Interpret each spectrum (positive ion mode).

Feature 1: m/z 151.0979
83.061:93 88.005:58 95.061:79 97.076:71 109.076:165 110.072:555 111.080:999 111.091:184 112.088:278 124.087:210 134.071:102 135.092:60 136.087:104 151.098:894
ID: The ion is C7H11N4+. Possibly formed in the source. Retention time: 7.6 min.
Fragment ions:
m/z 83.061 C4H7N2+
m/z 95.061 C5H7N2+
m/z 97.076 C5H9N2+
m/z 109.076 C6H9N2+
m/z 110.072 C5H8N3+
m/z 111.091 C6H11N2+
m/z 112.088 C5H10N3+
m/z 124.087 C6H10N3+
m/z 134.071 C7H8N3+
m/z 151.098 C7H11N4+ precursor

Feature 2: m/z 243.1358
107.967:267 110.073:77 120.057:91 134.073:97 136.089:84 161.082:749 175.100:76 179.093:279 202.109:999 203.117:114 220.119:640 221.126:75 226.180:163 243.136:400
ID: The ion is C12H15N6+. This ion alone may not settle the call. Retention time: 7.5 min.
Fragment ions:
m/z 161.082 C8H9N4+
m/z 202.109 C10H12N5+
m/z 203.117 C10H13N5+•
m/z 243.136 C12H15N6+ precursor

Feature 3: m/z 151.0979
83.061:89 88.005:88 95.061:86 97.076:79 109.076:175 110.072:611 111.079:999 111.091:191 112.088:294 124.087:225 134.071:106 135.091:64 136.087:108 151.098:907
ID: The ion is C7H11N4+. Possibly formed in the source. Retention time: 7.5 min.
Fragment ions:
m/z 83.061 C4H7N2+
m/z 95.061 C5H7N2+
m/z 97.076 C5H9N2+
m/z 109.076 C6H9N2+
m/z 110.072 C5H8N3+
m/z 111.091 C6H11N2+
m/z 112.088 C5H10N3+
m/z 124.087 C6H10N3+
m/z 134.071 C7H8N3+
m/z 151.098 C7H11N4+ precursor

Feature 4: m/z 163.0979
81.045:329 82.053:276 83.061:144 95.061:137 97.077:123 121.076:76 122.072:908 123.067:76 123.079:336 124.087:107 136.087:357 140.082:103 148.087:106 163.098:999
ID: The ion is C8H11N4+. Retention time: 7.6 min.
Fragment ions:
m/z 81.045 C4H5N2+
m/z 83.061 C4H7N2+
m/z 95.061 C5H7N2+
m/z 97.077 C5H9N2+
m/z 121.076 C7H9N2+
m/z 122.072 C6H8N3+
m/z 123.067 C5H7N4+
m/z 123.079 C6H9N3+•
m/z 124.087 C6H10N3+
m/z 136.087 C7H10N3+
m/z 163.098 C8H11N4+ precursor

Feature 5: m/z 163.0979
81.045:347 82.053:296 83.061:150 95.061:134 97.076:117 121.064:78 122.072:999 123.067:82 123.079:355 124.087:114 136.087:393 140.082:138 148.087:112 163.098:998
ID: The ion is C8H11N4+. Retention time: 7.5 min.
Fragment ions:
m/z 81.045 C4H5N2+
m/z 83.061 C4H7N2+
m/z 95.061 C5H7N2+
m/z 97.076 C5H9N2+
m/z 122.072 C6H8N3+
m/z 123.067 C5H7N4+
m/z 123.079 C6H9N3+•
m/z 124.087 C6H10N3+
m/z 136.087 C7H10N3+
m/z 163.098 C8H11N4+ precursor

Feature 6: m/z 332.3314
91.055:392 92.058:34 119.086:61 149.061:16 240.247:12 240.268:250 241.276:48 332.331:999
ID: The ion is C23H42N+. Retention time: 7.5 min.
Fragment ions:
m/z 91.055 C7H7+
m/z 119.086 C9H11+
m/z 240.268 C16H34N+
m/z 332.331 C23H42N+ precursor

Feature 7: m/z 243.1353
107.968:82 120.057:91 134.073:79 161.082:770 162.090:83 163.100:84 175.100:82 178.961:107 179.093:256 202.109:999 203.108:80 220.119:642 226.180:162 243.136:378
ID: The ion is C12H15N6+. This ion alone may not settle the call. Retention time: 7.3 min.
Fragment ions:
m/z 161.082 C8H9N4+
m/z 202.109 C10H12N5+
m/z 243.136 C12H15N6+ precursor

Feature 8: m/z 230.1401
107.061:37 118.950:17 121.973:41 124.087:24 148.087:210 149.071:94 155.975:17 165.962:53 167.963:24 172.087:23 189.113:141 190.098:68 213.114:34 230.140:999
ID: The ion is C12H16N5+. Retention time: 7.8 min.
Fragment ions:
m/z 107.061 C6H7N2+
m/z 124.087 C6H10N3+
m/z 148.087 C8H10N3+
m/z 172.087 C10H10N3+
m/z 189.113 C10H13N4+
m/z 213.114 C12H13N4+
m/z 230.140 C12H16N5+ precursor

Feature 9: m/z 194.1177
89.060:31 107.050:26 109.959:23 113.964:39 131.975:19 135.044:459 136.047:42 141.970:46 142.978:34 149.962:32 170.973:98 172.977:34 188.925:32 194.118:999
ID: The ion is C11H16NO2+. Retention time: 8.7 min.
Fragment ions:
m/z 107.050 C7H7O+
m/z 135.044 C8H7O2+
m/z 194.118 C11H16NO2+ precursor

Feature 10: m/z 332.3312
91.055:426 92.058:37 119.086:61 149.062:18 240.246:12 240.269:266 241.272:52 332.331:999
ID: The ion is C23H42N+. Retention time: 7.5 min.
Fragment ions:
m/z 91.055 C7H7+
m/z 119.086 C9H11+
m/z 240.269 C16H34N+
m/z 332.331 C23H42N+ precursor

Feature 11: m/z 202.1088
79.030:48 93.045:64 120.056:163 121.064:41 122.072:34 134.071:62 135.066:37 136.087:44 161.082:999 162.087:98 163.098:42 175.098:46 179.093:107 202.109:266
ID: The ion is C10H12N5+. Retention time: 7.6 min.
Fragment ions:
m/z 79.030 C4H3N2+
m/z 93.045 C5H5N2+
m/z 120.056 C6H6N3+
m/z 134.071 C7H8N3+
m/z 136.087 C7H10N3+
m/z 161.082 C8H9N4+
m/z 163.098 C8H11N4+
m/z 175.098 C9H11N4+
m/z 202.109 C10H12N5+ precursor

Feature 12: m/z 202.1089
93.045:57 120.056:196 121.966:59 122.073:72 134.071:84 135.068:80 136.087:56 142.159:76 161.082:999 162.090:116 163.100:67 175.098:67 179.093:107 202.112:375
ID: The ion is C10H12N5+. Retention time: 7.7 min.
Fragment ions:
m/z 93.045 C5H5N2+
m/z 120.056 C6H6N3+
m/z 134.071 C7H8N3+
m/z 136.087 C7H10N3+
m/z 161.082 C8H9N4+
m/z 162.090 C8H10N4+•
m/z 175.098 C9H11N4+
m/z 202.112 C10H12N5+ precursor

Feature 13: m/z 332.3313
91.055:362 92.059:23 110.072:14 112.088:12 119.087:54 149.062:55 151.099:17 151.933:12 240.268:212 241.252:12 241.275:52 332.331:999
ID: The ion is C23H42N+. Class: Benzene and substituted derivatives. Retention time: 7.2 min.
Fragment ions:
m/z 91.055 C7H7+
m/z 240.268 C16H34N+
m/z 332.331 C23H42N+ precursor

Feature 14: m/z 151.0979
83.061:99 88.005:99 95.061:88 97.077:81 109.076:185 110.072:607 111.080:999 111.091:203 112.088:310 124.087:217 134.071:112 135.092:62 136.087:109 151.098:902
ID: The ion is C7H11N4+. Retention time: 7.7 min.
Fragment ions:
m/z 83.061 C4H7N2+
m/z 95.061 C5H7N2+
m/z 97.077 C5H9N2+
m/z 109.076 C6H9N2+
m/z 110.072 C5H8N3+
m/z 111.091 C6H11N2+
m/z 112.088 C5H10N3+
m/z 124.087 C6H10N3+
m/z 134.071 C7H8N3+
m/z 151.098 C7H11N4+ precursor

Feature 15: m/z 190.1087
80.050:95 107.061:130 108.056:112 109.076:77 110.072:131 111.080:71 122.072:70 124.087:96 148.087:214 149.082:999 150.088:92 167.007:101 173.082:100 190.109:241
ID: The ion is C9H12N5+. Retention time: 7.4 min.
Fragment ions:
m/z 80.050 C5H6N+
m/z 107.061 C6H7N2+
m/z 108.056 C5H6N3+
m/z 109.076 C6H9N2+
m/z 110.072 C5H8N3+
m/z 122.072 C6H8N3+
m/z 124.087 C6H10N3+
m/z 148.087 C8H10N3+
m/z 149.082 C7H9N4+
m/z 173.082 C9H9N4+
m/z 190.109 C9H12N5+ precursor

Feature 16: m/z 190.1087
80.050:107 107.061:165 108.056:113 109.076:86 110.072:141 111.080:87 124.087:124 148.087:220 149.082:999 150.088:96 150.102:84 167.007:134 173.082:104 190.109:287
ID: The ion is C9H12N5+. Retention time: 7.6 min.
Fragment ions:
m/z 80.050 C5H6N+
m/z 107.061 C6H7N2+
m/z 108.056 C5H6N3+
m/z 109.076 C6H9N2+
m/z 110.072 C5H8N3+
m/z 124.087 C6H10N3+
m/z 148.087 C8H10N3+
m/z 149.082 C7H9N4+
m/z 150.102 C8H12N3+
m/z 173.082 C9H9N4+
m/z 190.109 C9H12N5+ precursor

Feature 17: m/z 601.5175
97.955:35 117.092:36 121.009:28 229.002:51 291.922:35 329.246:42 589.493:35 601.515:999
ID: Not annotated. Retention time: 7.6 min.

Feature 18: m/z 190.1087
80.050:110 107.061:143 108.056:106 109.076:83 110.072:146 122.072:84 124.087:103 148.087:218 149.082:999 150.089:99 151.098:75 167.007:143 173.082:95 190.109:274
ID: The ion is C9H12N5+. Retention time: 7.5 min.
Fragment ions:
m/z 80.050 C5H6N+
m/z 107.061 C6H7N2+
m/z 108.056 C5H6N3+
m/z 109.076 C6H9N2+
m/z 110.072 C5H8N3+
m/z 122.072 C6H8N3+
m/z 124.087 C6H10N3+
m/z 148.087 C8H10N3+
m/z 149.082 C7H9N4+
m/z 151.098 C7H11N4+
m/z 173.082 C9H9N4+
m/z 190.109 C9H12N5+ precursor

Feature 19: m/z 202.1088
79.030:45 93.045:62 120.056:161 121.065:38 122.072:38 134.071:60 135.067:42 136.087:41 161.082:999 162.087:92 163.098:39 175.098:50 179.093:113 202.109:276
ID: The ion is C10H12N5+. Retention time: 7.5 min.
Fragment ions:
m/z 79.030 C4H3N2+
m/z 93.045 C5H5N2+
m/z 120.056 C6H6N3+
m/z 134.071 C7H8N3+
m/z 135.067 C6H7N4+
m/z 136.087 C7H10N3+
m/z 161.082 C8H9N4+
m/z 175.098 C9H11N4+
m/z 202.109 C10H12N5+ precursor

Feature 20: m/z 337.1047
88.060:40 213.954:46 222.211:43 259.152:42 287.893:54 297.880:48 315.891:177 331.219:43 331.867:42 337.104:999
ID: No annotation. Retention time: 8.2 min.

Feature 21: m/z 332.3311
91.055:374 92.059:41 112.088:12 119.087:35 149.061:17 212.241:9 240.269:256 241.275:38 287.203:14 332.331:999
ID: The ion is C23H42N+. Class: Benzene and substituted derivatives. Retention time: 7.3 min.
Fragment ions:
m/z 91.055 C7H7+
m/z 240.269 C16H34N+
m/z 332.331 C23H42N+ precursor

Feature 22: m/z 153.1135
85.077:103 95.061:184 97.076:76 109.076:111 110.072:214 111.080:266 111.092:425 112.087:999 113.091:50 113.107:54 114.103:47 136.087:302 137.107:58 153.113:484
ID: The ion is C7H13N4+. Retention time: 7.5 min.
Fragment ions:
m/z 85.077 C4H9N2+
m/z 95.061 C5H7N2+
m/z 97.076 C5H9N2+
m/z 109.076 C6H9N2+
m/z 110.072 C5H8N3+
m/z 111.092 C6H11N2+
m/z 112.087 C5H10N3+
m/z 113.107 C6H13N2+
m/z 114.103 C5H12N3+
m/z 136.087 C7H10N3+
m/z 153.113 C7H13N4+ precursor

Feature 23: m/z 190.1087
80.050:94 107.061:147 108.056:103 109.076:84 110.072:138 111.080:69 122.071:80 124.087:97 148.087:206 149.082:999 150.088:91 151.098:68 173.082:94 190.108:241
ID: The ion is C9H12N5+. Retention time: 7.3 min.
Fragment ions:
m/z 80.050 C5H6N+
m/z 107.061 C6H7N2+
m/z 108.056 C5H6N3+
m/z 109.076 C6H9N2+
m/z 110.072 C5H8N3+
m/z 122.071 C6H8N3+
m/z 124.087 C6H10N3+
m/z 148.087 C8H10N3+
m/z 149.082 C7H9N4+
m/z 151.098 C7H11N4+
m/z 173.082 C9H9N4+
m/z 190.108 C9H12N5+ precursor

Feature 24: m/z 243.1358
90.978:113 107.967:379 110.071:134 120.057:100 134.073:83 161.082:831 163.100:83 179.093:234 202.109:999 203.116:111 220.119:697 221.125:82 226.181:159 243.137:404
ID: The ion is C12H15N6+. This ion alone may not settle the call. Retention time: 7.6 min.
Fragment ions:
m/z 110.071 C5H8N3+
m/z 161.082 C8H9N4+
m/z 202.109 C10H12N5+
m/z 243.137 C12H15N6+ precursor

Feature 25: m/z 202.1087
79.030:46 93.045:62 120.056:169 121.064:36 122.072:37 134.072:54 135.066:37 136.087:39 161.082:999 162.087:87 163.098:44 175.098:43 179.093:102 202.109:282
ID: The ion is C10H12N5+. Retention time: 7.4 min.
Fragment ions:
m/z 79.030 C4H3N2+
m/z 93.045 C5H5N2+
m/z 120.056 C6H6N3+
m/z 134.072 C7H8N3+
m/z 161.082 C8H9N4+
m/z 163.098 C8H11N4+
m/z 175.098 C9H11N4+
m/z 202.109 C10H12N5+ precursor

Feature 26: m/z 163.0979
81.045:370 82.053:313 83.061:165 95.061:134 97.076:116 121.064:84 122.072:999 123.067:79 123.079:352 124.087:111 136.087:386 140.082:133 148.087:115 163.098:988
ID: The ion is C8H11N4+. Retention time: 7.7 min.
Fragment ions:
m/z 81.045 C4H5N2+
m/z 83.061 C4H7N2+
m/z 95.061 C5H7N2+
m/z 97.076 C5H9N2+
m/z 122.072 C6H8N3+
m/z 123.067 C5H7N4+
m/z 123.079 C6H9N3+•
m/z 124.087 C6H10N3+
m/z 136.087 C7H10N3+
m/z 163.098 C8H11N4+ precursor

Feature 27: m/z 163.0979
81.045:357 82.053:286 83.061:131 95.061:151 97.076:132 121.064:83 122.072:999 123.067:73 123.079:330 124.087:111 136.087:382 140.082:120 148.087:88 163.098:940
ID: The ion is C8H11N4+. Retention time: 7.4 min.
Fragment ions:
m/z 81.045 C4H5N2+
m/z 83.061 C4H7N2+
m/z 95.061 C5H7N2+
m/z 97.076 C5H9N2+
m/z 122.072 C6H8N3+
m/z 123.067 C5H7N4+
m/z 123.079 C6H9N3+•
m/z 124.087 C6H10N3+
m/z 136.087 C7H10N3+
m/z 163.098 C8H11N4+ precursor

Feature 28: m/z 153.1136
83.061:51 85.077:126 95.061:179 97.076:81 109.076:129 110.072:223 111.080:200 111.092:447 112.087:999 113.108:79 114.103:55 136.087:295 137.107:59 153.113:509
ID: The ion is C7H13N4+. Retention time: 7.7 min.
Fragment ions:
m/z 83.061 C4H7N2+
m/z 85.077 C4H9N2+
m/z 95.061 C5H7N2+
m/z 97.076 C5H9N2+
m/z 109.076 C6H9N2+
m/z 110.072 C5H8N3+
m/z 111.092 C6H11N2+
m/z 112.087 C5H10N3+
m/z 113.108 C6H13N2+
m/z 114.103 C5H12N3+
m/z 136.087 C7H10N3+
m/z 153.113 C7H13N4+ precursor

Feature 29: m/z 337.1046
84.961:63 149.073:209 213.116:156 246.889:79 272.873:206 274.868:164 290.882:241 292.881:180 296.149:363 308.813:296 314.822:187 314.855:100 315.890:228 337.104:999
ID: Not annotated. Retention time: 8.0 min.

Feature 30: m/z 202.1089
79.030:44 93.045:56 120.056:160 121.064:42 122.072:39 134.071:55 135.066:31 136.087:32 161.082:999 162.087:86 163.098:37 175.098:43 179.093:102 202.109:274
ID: The ion is C10H12N5+. Retention time: 7.3 min.
Fragment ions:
m/z 79.030 C4H3N2+
m/z 93.045 C5H5N2+
m/z 120.056 C6H6N3+
m/z 134.071 C7H8N3+
m/z 161.082 C8H9N4+
m/z 175.098 C9H11N4+
m/z 202.109 C10H12N5+ precursor

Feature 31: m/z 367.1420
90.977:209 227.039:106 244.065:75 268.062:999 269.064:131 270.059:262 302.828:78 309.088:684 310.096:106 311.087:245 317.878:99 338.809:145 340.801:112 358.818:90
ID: Not annotated. Retention time: 7.8 min.

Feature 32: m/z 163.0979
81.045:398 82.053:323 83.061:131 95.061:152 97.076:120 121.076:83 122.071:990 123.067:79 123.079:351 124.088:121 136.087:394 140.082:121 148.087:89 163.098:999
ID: The ion is C8H11N4+. Retention time: 7.3 min.
Fragment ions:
m/z 81.045 C4H5N2+
m/z 83.061 C4H7N2+
m/z 95.061 C5H7N2+
m/z 97.076 C5H9N2+
m/z 121.076 C7H9N2+
m/z 122.071 C6H8N3+
m/z 123.067 C5H7N4+
m/z 123.079 C6H9N3+•
m/z 124.088 C6H10N3+
m/z 136.087 C7H10N3+
m/z 163.098 C8H11N4+ precursor

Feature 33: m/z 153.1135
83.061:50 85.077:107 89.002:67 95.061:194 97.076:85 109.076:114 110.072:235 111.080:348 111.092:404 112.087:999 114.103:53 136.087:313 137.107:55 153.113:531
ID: The ion is C7H13N4+. Retention time: 7.4 min.
Fragment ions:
m/z 83.061 C4H7N2+
m/z 85.077 C4H9N2+
m/z 95.061 C5H7N2+
m/z 97.076 C5H9N2+
m/z 109.076 C6H9N2+
m/z 110.072 C5H8N3+
m/z 111.092 C6H11N2+
m/z 112.087 C5H10N3+
m/z 114.103 C5H12N3+
m/z 136.087 C7H10N3+
m/z 153.113 C7H13N4+ precursor

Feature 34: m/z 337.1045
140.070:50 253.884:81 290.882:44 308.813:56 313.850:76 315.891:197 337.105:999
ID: No annotation. Retention time: 8.1 min.

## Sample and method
Organism: Homo sapiens
Acquired on: Q Exactive
Preparation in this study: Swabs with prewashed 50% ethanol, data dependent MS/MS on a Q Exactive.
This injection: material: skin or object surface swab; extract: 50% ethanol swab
Dataset: MS Group 4 Person 4.1 through 4.4
MassIVE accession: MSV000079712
